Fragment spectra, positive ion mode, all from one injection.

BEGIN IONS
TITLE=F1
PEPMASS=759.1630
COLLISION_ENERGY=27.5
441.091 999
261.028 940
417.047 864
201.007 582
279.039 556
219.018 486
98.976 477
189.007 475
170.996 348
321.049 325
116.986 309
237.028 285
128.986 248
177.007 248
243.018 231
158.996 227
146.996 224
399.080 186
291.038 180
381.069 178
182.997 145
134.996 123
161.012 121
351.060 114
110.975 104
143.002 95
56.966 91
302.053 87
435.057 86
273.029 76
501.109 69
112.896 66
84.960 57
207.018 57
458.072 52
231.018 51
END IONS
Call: Unknown.

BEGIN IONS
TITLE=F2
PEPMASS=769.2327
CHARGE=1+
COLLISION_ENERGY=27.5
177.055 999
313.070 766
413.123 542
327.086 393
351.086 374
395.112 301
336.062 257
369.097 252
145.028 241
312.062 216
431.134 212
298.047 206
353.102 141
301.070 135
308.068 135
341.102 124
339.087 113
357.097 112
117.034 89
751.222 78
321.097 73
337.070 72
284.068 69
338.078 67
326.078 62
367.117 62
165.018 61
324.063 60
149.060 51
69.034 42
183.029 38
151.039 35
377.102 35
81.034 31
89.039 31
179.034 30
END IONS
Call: C38H41O17+; most likely C38H40O17 as [M+H]+. No structure assigned. Class: Flavonoids.
Annotated peaks: 751.222 C38H39O16+ | 431.134 C22H23O9+ | 413.123 C22H21O8+ | 395.112 C22H19O7+ | 369.097 C20H17O7+ | 367.117 C21H19O6+ | 357.097 C19H17O7+ | 353.102 C20H17O6+ | 351.086 C20H15O6+ | 341.102 C19H17O6+ | 339.087 C19H15O6+ | 336.062 C19H12O6+• | 327.086 C18H15O6+ | 321.097 C16H17O7+ | 313.070 C17H13O6+ | 312.062 C17H12O6+• | 308.068 C18H12O5+• | 301.070 C16H13O6+ | 298.047 C16H10O6+• | 177.055 C10H9O3+ | 165.018 C8H5O4+ | 149.060 C9H9O2+ | 145.028 C9H5O2+ | 117.034 C8H5O+ | 69.034 C4H5O+

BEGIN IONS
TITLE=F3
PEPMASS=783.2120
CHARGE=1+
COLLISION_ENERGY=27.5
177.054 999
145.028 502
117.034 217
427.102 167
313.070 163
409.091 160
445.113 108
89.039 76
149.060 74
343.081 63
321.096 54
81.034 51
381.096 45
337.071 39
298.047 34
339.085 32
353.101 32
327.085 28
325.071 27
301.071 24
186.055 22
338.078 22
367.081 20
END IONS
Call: C38H39O18+; most likely C38H38O18 as [M+H]+. No structure assigned.
Annotated peaks: 445.113 C22H21O10+ | 427.102 C22H19O9+ | 409.091 C22H17O8+ | 381.096 C21H17O7+ | 343.081 C18H15O7+ | 321.096 C16H17O7+ | 313.070 C17H13O6+ | 177.054 C10H9O3+ | 149.060 C9H9O2+ | 145.028 C9H5O2+ | 117.034 C8H5O+ | 89.039 C7H5+ | 81.034 C5H5O+
Ranked candidates for C38H38O18 [M+H]+: COc1cc(C=CC(=O)OCC2OC(OC3C(=O)C(O)C(C)OC3c3c(O)cc4oc(-c5ccc(O)c(OC)c5)cc(=O)c4c3O)C(O)C(O)C2O)ccc1O (in silico), p=0.10 | something else, p=0.90

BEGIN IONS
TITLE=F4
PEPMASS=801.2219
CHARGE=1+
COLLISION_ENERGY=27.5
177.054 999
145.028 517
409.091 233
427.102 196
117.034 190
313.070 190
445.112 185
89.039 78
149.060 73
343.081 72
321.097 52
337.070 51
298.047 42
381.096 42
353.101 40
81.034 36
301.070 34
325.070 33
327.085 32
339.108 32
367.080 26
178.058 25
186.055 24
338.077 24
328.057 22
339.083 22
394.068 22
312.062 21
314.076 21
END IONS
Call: [M+H]+ of C38H40O19: isoscoparin 2''-[6-(E)-feruloylglucoside], COc1cc(C=CC(=O)OCC2OC(OC3C(c4c(O)cc5oc(-c6ccc(O)c(OC)c6)cc(=O)c5c4O)OC(CO)C(O)C3O)C(O)C(O)C2O)ccc1O, or an isomer much like it.
Annotated peaks: 445.112 C22H21O10+ | 427.102 C22H19O9+ | 409.091 C22H17O8+ | 381.096 C21H17O7+ | 343.081 C18H15O7+ | 321.097 C16H17O7+ | 313.070 C17H13O6+ | 177.054 C10H9O3+ | 149.060 C9H9O2+ | 145.028 C9H5O2+ | 117.034 C8H5O+ | 89.039 C7H5+

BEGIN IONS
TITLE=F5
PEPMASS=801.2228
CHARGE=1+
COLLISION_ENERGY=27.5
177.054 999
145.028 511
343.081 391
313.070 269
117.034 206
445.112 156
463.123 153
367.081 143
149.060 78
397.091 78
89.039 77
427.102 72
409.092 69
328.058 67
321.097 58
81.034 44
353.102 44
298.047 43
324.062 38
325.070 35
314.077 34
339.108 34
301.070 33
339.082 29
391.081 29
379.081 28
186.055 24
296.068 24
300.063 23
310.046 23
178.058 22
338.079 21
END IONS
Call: [M+H]+ of C38H40O19: isoscoparin 2''-[6-(E)-feruloylglucoside], COc1cc(C=CC(=O)OCC2OC(OC3C(c4c(O)cc5oc(-c6ccc(O)c(OC)c6)cc(=O)c5c4O)OC(CO)C(O)C3O)C(O)C(O)C2O)ccc1O, or an isomer much like it. Class: Flavonoids.
Annotated peaks: 463.123 C22H23O11+ | 445.112 C22H21O10+ | 427.102 C22H19O9+ | 409.092 C22H17O8+ | 397.091 C21H17O8+ | 367.081 C20H15O7+ | 353.102 C20H17O6+ | 343.081 C18H15O7+ | 321.097 C16H17O7+ | 313.070 C17H13O6+ | 177.054 C10H9O3+ | 149.060 C9H9O2+ | 145.028 C9H5O2+ | 117.034 C8H5O+ | 89.039 C7H5+ | 81.034 C5H5O+

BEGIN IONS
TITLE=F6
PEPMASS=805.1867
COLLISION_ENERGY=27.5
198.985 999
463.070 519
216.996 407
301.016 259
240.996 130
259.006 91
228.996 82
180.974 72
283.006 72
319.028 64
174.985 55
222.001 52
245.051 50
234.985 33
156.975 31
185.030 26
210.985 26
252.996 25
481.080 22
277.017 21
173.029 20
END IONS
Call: No confident match or formula.

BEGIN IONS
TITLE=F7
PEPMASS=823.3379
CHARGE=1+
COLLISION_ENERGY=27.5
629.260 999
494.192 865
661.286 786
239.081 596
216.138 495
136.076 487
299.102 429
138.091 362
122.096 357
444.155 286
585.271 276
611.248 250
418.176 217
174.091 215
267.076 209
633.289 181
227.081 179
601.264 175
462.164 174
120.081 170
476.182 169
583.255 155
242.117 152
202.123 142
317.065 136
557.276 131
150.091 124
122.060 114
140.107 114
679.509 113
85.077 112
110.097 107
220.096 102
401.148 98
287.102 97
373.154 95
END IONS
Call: C41H51N4O14+; most likely C41H50N4O14 as [M+H]+. No structure assigned.
Annotated peaks: 611.248 C33H39O11+ | 601.264 C32H41O11+ | 494.192 C26H28N3O7+ | 476.182 C26H26N3O6+ | 462.164 C22H26N2O9+• | 444.155 C25H22N3O5+ | 418.176 C24H24N3O4+ | 317.065 C14H11N3O6+• | 299.102 C16H15N2O4+ | 267.076 C15H11N2O3+ | 242.117 C15H16NO2+ | 239.081 C14H11N2O2+ | 216.138 C14H18NO+ | 202.123 C13H16NO+ | 174.091 C11H12NO+ | 150.091 C9H12NO+ | 140.107 C8H14NO+ | 138.091 C8H12NO+ | 136.076 C8H10NO+ | 122.096 C8H12N+ | 122.060 C7H8NO+ | 120.081 C8H10N+ | 110.097 C7H12N+ | 85.077 C4H9N2+

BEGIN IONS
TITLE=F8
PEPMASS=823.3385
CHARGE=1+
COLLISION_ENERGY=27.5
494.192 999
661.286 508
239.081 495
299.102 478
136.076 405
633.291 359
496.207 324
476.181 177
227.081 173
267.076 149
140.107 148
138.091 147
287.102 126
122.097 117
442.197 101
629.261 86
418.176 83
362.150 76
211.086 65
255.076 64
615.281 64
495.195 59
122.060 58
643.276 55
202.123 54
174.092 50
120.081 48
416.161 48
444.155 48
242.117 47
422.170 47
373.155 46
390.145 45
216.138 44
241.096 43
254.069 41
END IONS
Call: C41H51N4O14+; most likely C41H50N4O14 as [M+H]+. No structure assigned. Class: Tetrapyrroles and derivatives.
Annotated peaks: 496.207 C26H30N3O7+ | 494.192 C26H28N3O7+ | 476.181 C26H26N3O6+ | 444.155 C25H22N3O5+ | 442.197 C23H28N3O6+ | 418.176 C24H24N3O4+ | 416.161 C24H22N3O4+ | 390.145 C22H20N3O4+ | 373.155 C23H21N2O3+ | 362.150 C21H20N3O3+ | 299.102 C16H15N2O4+ | 287.102 C15H15N2O4+ | 267.076 C15H11N2O3+ | 255.076 C14H11N2O3+ | 242.117 C15H16NO2+ | 239.081 C14H11N2O2+ | 227.081 C13H11N2O2+ | 216.138 C14H18NO+ | 211.086 C13H11N2O+ | 202.123 C13H16NO+ | 174.092 C11H12NO+ | 140.107 C8H14NO+ | 138.091 C8H12NO+ | 136.076 C8H10NO+ | 122.097 C8H12N+ | 122.060 C7H8NO+ | 120.081 C8H10N+

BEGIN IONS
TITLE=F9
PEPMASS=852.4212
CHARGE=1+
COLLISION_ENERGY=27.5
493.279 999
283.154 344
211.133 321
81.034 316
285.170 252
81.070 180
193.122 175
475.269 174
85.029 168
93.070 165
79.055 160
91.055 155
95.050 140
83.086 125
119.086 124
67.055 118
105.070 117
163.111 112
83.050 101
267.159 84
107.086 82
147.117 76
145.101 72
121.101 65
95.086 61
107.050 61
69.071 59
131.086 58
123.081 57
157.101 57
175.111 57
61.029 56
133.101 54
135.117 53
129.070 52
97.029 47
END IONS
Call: C39H66NO19+; most likely C39H62O19 as [M+NH4]+. No structure assigned.
Annotated peaks: 493.279 C27H41O8+ | 475.269 C27H39O7+ | 285.170 C15H25O5+ | 283.154 C15H23O5+ | 267.159 C15H23O4+ | 211.133 C12H19O3+ | 193.122 C12H17O2+ | 175.111 C12H15O+ | 163.111 C11H15O+ | 157.101 C12H13+ | 147.117 C11H15+ | 145.101 C11H13+ | 135.117 C10H15+ | 133.101 C10H13+ | 131.086 C10H11+ | 129.070 C10H9+ | 123.081 C8H11O+ | 121.101 C9H13+ | 119.086 C9H11+ | 107.086 C8H11+ | 107.050 C7H7O+ | 105.070 C8H9+ | 97.029 C5H5O2+ | 95.086 C7H11+ | 95.050 C6H7O+ | 93.070 C7H9+ | 91.055 C7H7+ | 85.029 C4H5O2+ | 83.086 C6H11+ | 83.050 C5H7O+ | 81.070 C6H9+ | 81.034 C5H5O+ | 79.055 C6H7+ | 69.071 C5H9+ | 67.055 C5H7+ | 61.029 C2H5O2+

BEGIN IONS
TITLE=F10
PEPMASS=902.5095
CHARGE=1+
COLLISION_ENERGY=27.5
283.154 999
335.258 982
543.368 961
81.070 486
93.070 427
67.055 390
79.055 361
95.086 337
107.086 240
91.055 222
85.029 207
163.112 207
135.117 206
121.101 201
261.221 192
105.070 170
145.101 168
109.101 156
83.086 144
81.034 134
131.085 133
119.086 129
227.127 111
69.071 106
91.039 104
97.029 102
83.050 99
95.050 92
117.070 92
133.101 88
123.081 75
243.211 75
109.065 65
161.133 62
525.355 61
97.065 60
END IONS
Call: C45H76NO17+; most likely C45H72O17 as [M+NH4]+. No structure assigned.
Annotated peaks: 543.368 C33H51O6+ | 335.258 C21H35O3+ | 283.154 C15H23O5+ | 261.221 C18H29O+ | 243.211 C18H27+ | 227.127 C12H19O4+ | 163.112 C11H15O+ | 161.133 C12H17+ | 145.101 C11H13+ | 135.117 C10H15+ | 133.101 C10H13+ | 131.085 C10H11+ | 123.081 C8H11O+ | 121.101 C9H13+ | 119.086 C9H11+ | 117.070 C9H9+ | 109.101 C8H13+ | 109.065 C7H9O+ | 107.086 C8H11+ | 105.070 C8H9+ | 97.065 C6H9O+ | 97.029 C5H5O2+ | 95.086 C7H11+ | 95.050 C6H7O+ | 93.070 C7H9+ | 91.055 C7H7+ | 91.039 C3H7O3+ | 85.029 C4H5O2+ | 83.086 C6H11+ | 83.050 C5H7O+ | 81.070 C6H9+ | 81.034 C5H5O+ | 79.055 C6H7+ | 69.071 C5H9+ | 67.055 C5H7+

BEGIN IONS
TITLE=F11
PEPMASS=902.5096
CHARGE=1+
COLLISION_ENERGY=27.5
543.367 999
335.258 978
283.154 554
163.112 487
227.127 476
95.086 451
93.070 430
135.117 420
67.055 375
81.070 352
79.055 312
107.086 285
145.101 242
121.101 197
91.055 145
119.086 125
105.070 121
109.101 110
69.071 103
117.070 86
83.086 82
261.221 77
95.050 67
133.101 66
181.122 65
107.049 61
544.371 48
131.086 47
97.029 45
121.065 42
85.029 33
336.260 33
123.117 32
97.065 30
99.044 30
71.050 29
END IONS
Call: C45H76NO17+; most likely C45H72O17 as [M+NH4]+. No structure assigned.
Annotated peaks: 543.367 C33H51O6+ | 335.258 C21H35O3+ | 283.154 C15H23O5+ | 227.127 C12H19O4+ | 181.122 C11H17O2+ | 163.112 C11H15O+ | 145.101 C11H13+ | 135.117 C10H15+ | 133.101 C10H13+ | 131.086 C10H11+ | 121.101 C9H13+ | 121.065 C8H9O+ | 119.086 C9H11+ | 117.070 C9H9+ | 109.101 C8H13+ | 107.086 C8H11+ | 107.049 C7H7O+ | 105.070 C8H9+ | 97.029 C5H5O2+ | 95.086 C7H11+ | 95.050 C6H7O+ | 93.070 C7H9+ | 91.055 C7H7+ | 83.086 C6H11+ | 81.070 C6H9+ | 79.055 C6H7+ | 69.071 C5H9+ | 67.055 C5H7+

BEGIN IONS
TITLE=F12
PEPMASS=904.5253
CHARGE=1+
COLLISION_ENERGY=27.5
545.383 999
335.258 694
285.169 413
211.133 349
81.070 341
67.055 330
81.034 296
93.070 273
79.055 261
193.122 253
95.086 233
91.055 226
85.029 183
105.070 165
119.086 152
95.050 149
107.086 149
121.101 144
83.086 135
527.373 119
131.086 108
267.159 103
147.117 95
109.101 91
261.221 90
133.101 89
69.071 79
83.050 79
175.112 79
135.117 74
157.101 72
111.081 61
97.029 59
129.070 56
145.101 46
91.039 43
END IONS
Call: C45H78NO17+; most likely C45H74O17 as [M+NH4]+. No structure assigned.
Annotated peaks: 545.383 C33H53O6+ | 527.373 C33H51O5+ | 335.258 C21H35O3+ | 285.169 C15H25O5+ | 267.159 C15H23O4+ | 261.221 C18H29O+ | 211.133 C12H19O3+ | 193.122 C12H17O2+ | 175.112 C12H15O+ | 157.101 C12H13+ | 147.117 C11H15+ | 145.101 C11H13+ | 135.117 C10H15+ | 133.101 C10H13+ | 131.086 C10H11+ | 129.070 C10H9+ | 121.101 C9H13+ | 119.086 C9H11+ | 111.081 C7H11O+ | 109.101 C8H13+ | 107.086 C8H11+ | 105.070 C8H9+ | 97.029 C5H5O2+ | 95.086 C7H11+ | 95.050 C6H7O+ | 93.070 C7H9+ | 91.055 C7H7+ | 91.039 C3H7O3+ | 85.029 C4H5O2+ | 83.086 C6H11+ | 83.050 C5H7O+ | 81.070 C6H9+ | 81.034 C5H5O+ | 79.055 C6H7+ | 69.071 C5H9+ | 67.055 C5H7+

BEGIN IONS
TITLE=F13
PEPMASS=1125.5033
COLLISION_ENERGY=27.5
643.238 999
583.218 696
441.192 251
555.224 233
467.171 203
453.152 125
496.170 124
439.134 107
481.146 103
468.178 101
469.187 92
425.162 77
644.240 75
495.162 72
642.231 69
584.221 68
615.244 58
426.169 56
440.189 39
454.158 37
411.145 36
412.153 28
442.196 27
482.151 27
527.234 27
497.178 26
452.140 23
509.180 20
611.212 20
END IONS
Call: Unknown.

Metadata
Organism listed for the study: Oenanthe javanica
Mass spectrometer: Q Exactive
Title: Reference metabolome of Oenanthe javanica, several tissues, redundant spectra removed
